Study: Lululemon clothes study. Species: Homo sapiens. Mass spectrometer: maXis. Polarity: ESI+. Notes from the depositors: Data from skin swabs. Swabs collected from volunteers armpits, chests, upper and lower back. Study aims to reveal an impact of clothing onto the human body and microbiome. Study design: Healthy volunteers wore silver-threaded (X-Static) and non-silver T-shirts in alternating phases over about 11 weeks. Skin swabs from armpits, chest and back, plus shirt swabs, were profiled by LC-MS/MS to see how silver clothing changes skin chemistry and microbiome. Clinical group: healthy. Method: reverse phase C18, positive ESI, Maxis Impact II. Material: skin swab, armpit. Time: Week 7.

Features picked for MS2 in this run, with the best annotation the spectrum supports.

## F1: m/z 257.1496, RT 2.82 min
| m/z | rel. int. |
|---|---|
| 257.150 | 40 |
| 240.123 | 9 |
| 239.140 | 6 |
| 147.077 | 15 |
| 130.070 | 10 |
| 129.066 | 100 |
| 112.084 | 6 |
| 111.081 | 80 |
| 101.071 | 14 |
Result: Ion formula C12H21N2O4+; adduct and structure open. Class: Carboxylic acids and derivatives.
Peak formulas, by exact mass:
- 257.150: C12H21N2O4+ precursor
- 240.123: C12H18NO4+ (loss of NH3)
- 239.140: C12H19N2O3+ (loss of H2O)
- 147.077: C5H11N2O3+
- 129.066: C5H9N2O2+
- 111.081: C7H11O+
- 101.071: C4H9N2O+

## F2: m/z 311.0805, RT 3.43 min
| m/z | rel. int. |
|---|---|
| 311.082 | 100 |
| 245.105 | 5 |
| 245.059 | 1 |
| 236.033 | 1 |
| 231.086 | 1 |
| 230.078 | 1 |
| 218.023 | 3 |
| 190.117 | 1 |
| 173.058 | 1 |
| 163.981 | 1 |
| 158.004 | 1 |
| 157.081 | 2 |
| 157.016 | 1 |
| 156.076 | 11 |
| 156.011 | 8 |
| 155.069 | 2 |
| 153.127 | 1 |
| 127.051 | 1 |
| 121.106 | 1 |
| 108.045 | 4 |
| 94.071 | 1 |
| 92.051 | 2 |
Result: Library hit: Sulfadimethoxine; C12H14N4O4S; [M+H]+; n1c(NS(=O)(=O)c2ccc(N)cc2)cc(OC)nc1OC. Alternative with the same formula: Sulfadoxine (COc1ncnc(NS(=O)(=O)c2ccc(N)cc2)c1OC). Belongs to Benzene and substituted derivatives.
Peak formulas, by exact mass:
- 311.082: C12H15N4O4S+ precursor
- 245.105: C12H13N4O2+ (loss of H2O2S)
- 218.023: C6H8N3O4S+ (loss of C6H7N)
- 156.076: C6H10N3O2+
- 156.011: C6H6NO2S+
- 127.051: C5H7N2O2+
- 108.045: C6H6NO+
- 92.051: C6H6N+

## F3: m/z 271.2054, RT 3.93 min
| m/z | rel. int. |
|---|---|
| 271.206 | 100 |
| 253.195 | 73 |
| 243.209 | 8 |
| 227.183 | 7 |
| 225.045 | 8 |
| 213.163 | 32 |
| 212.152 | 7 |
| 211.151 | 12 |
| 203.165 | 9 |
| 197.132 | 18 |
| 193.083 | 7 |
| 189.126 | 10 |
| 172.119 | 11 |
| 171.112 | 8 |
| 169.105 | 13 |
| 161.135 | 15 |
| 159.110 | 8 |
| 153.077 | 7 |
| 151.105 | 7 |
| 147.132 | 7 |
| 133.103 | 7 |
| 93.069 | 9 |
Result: Ion formula C19H27O+; adduct and structure open.
Peak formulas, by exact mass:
- 271.206: C19H27O+ precursor
- 253.195: C19H25+ (loss of H2O)
- 243.209: C18H27+ (loss of CO)
- 213.163: C16H21+ (loss of C3H6O)
- 197.132: C15H17+ (loss of C4H10O)
- 189.126: C13H17O+ (loss of C6H10)
- 133.103: C10H13+
- 93.069: C7H9+

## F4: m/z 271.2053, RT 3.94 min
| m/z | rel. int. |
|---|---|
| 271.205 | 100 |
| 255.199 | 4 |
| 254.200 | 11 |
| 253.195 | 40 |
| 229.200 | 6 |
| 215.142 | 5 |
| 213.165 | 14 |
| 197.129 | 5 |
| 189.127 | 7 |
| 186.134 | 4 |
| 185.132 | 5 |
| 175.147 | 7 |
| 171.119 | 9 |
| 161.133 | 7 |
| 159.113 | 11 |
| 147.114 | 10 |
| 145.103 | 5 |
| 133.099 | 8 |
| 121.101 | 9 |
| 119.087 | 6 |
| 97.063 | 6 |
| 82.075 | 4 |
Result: Ion formula C19H27O+; adduct and structure open.
Peak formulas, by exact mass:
- 271.205: C19H27O+ precursor
- 253.195: C19H25+ (loss of H2O)
- 215.142: C15H19O+ (loss of C4H8)
- 213.165: C16H21+ (loss of C3H6O)
- 189.127: C13H17O+ (loss of C6H10)
- 185.132: C14H17+ (loss of C5H10O)
- 175.147: C13H19+ (loss of C6H8O)
- 171.119: C13H15+
- 161.133: C12H17+
- 121.101: C9H13+
- 119.087: C9H11+
- 97.063: C6H9O+

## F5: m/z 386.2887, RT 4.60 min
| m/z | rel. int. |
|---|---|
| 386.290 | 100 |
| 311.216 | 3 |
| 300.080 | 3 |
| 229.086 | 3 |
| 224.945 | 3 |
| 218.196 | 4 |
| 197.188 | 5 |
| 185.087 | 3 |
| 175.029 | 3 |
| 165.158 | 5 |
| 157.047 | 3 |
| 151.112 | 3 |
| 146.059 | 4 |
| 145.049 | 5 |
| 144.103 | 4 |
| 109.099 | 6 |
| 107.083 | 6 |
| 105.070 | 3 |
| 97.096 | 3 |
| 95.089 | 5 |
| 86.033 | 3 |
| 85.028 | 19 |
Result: acylcarnitine; CAR 14:1;O; C21H39NO5; [M+H]+.
Peak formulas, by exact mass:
- 386.290: C21H40NO5+ precursor
- 197.188: C13H25O+
- 151.112: C10H15O+
- 146.059: C9H8NO+
- 145.049: C6H9O4+
- 144.103: C7H14NO2+
- 109.099: C8H13+
- 105.070: C8H9+
- 85.028: C4H5O2+

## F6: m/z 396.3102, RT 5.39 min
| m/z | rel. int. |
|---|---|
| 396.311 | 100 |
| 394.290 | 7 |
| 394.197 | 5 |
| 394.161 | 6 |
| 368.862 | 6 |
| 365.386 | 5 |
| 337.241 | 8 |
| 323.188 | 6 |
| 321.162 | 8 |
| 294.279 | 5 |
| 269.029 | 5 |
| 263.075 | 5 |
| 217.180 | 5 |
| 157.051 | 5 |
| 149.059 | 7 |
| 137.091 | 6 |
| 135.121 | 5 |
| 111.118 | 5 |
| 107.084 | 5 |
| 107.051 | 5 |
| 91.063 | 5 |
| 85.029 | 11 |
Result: Lipid: CAR 16:2 (C23H41NO4, [M+H]+).
Peak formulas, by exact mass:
- 396.311: C23H42NO4+ precursor
- 337.241: C20H33O4+ (loss of C3H9N)
- 294.279: C19H36NO+
- 217.180: C12H25O3+
- 149.059: C9H9O2+
- 111.118: C8H15+
- 107.084: C8H11+
- 107.051: C7H7O+
- 85.029: C4H5O2+

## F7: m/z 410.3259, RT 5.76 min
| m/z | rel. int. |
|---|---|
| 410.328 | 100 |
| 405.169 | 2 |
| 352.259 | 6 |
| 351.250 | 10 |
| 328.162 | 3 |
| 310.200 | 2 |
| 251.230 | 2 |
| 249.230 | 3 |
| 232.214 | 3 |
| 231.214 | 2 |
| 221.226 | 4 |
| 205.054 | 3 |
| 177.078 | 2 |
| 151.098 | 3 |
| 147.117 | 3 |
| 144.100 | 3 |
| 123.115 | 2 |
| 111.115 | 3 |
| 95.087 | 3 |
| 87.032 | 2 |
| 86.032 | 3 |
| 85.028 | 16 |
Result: acylcarnitine; CAR 17:2; C24H43NO4; [M+H]+.
Peak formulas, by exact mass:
- 410.328: C24H44NO4+ precursor
- 351.250: C21H35O4+ (loss of C3H9N)
- 310.200: C17H28NO4+
- 221.226: C16H29+
- 151.098: C6H15O4+
- 147.117: C11H15+
- 144.100: C7H14NO2+
- 123.115: C9H15+
- 95.087: C7H11+
- 85.028: C4H5O2+

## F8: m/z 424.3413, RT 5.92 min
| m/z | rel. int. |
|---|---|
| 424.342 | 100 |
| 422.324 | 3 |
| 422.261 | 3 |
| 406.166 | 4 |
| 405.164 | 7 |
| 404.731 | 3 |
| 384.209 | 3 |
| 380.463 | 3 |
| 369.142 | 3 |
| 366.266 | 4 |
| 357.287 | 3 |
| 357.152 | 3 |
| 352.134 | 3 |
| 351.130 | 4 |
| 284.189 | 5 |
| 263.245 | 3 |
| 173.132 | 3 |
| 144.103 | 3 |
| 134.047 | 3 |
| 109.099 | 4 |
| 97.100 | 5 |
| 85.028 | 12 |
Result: CAR 18:2, C25H45NO4, [M+H]+; acylcarnitine by its class-specific fragments.
Peak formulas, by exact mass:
- 424.342: C25H46NO4+ precursor
- 366.266: C21H36NO4+ (loss of C4H10)
- 173.132: C13H17+
- 144.103: C7H14NO2+
- 134.047: C4H8NO4+
- 109.099: C8H13+
- 97.100: C7H13+
- 85.028: C4H5O2+

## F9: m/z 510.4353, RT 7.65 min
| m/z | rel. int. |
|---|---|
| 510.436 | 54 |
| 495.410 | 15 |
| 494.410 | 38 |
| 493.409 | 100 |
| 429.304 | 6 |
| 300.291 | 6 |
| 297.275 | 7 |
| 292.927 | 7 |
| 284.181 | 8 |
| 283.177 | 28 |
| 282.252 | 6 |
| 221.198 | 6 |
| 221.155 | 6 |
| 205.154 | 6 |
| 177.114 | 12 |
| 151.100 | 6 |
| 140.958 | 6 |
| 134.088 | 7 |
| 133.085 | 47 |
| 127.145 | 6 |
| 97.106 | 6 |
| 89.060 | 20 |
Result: Ion formula C27H60NO7+; adduct and structure open. Class: Organooxygen compounds.
Peak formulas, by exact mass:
- 510.436: C27H60NO7+ precursor
- 493.409: C27H57O7+ (loss of NH3)
- 283.177: C12H27O7+
- 221.155: C14H21O2+
